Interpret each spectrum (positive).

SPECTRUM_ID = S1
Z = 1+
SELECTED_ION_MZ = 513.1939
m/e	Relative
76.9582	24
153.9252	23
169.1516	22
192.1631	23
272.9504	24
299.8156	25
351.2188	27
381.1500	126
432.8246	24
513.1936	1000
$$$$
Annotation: No confident match or formula. RT = 179 s

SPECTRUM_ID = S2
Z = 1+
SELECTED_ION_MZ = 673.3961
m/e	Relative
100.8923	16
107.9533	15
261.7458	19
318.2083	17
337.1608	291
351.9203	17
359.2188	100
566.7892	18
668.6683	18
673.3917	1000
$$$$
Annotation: No confident match or formula. RT = 181 s

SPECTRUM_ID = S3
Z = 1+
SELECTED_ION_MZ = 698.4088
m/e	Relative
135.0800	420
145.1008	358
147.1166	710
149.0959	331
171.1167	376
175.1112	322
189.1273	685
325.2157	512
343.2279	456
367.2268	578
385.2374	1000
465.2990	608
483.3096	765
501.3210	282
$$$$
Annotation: C36H60NO12+; most likely C36H56O12 as [M+NH4]+. No structure assigned. Likely class: Steroids and steroid derivatives. RT = 182 s.
Possible structures for C36H56O12 [M+NH4]+ (probability): CC(=CC1CC(C)(O)C2C(CC3(C)C4C(O)C=C5C(CC(OC6OC(CO)C(O)C(O)C6O)C(O)C5(C)C)C4(C)C(=O)CC23C)O1)CO 0.07; CC(C)(O)C=CC(O)C(C)(O)C1C(O)CC2(C)C3CC=C4C(CC(OC5OC(CO)C(O)C(O)C5O)C(=O)C4(C)C)C3(C)C(=O)CC12C (in silico) 0.06; not listed 0.87
Fragment ions: m/z 501.3210 C30H45O6+; m/z 385.2374 C24H33O4+; m/z 367.2268 C24H31O3+; m/z 343.2279 C22H31O3+; m/z 325.2157 C22H29O2+; m/z 189.1273 C13H17O+; m/z 175.1112 C12H15O+; m/z 171.1167 C13H15+; m/z 149.0959 C10H13O+; m/z 147.1166 C11H15+; m/z 145.1008 C11H13+; m/z 135.0800 C9H11O+

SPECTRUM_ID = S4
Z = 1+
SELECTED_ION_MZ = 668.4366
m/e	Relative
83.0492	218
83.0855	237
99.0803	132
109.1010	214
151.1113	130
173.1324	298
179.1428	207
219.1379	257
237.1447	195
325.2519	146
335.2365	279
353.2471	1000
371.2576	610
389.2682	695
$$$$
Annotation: C36H62NO10+; most likely C36H58O10 as [M+NH4]+. No structure assigned. Likely class: Steroids and steroid derivatives. RT = 180 s.
Fragment ions: m/z 389.2682 C24H37O4+; m/z 371.2576 C24H35O3+; m/z 353.2471 C24H33O2+; m/z 335.2365 C24H31O+; m/z 325.2519 C23H33O+; m/z 219.1379 C14H19O2+; m/z 179.1428 C12H19O+; m/z 173.1324 C13H17+; m/z 151.1113 C10H15O+; m/z 109.1010 C8H13+; m/z 99.0803 C6H11O+; m/z 83.0855 C6H11+; m/z 83.0492 C5H7O+

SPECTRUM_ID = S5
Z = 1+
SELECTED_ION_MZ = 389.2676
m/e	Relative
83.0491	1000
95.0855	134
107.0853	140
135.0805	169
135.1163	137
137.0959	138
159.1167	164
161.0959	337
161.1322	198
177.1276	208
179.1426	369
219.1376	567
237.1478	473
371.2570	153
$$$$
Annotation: The ion is C24H37O4+. RT = 181 s.
Fragment ions: m/z 371.2570 C24H35O3+ (loss of H2O); m/z 237.1478 C14H21O3+; m/z 219.1376 C14H19O2+; m/z 179.1426 C12H19O+; m/z 177.1276 C12H17O+; m/z 161.1322 C12H17+; m/z 161.0959 C11H13O+; m/z 159.1167 C12H15+; m/z 137.0959 C9H13O+; m/z 135.1163 C10H15+; m/z 135.0805 C9H11O+; m/z 107.0853 C8H11+; m/z 95.0855 C7H11+; m/z 83.0491 C5H7O+

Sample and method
Sample origin: Cucumis melo
Instrument: Q Exactive
Sample metadata: extract: methanol; treatment: Bacillus subtilis tasA mutant; time: 5 days after seed treatment; material: radicle section (root); root section: inicio
Title: Roots metabolome analysis bacteria
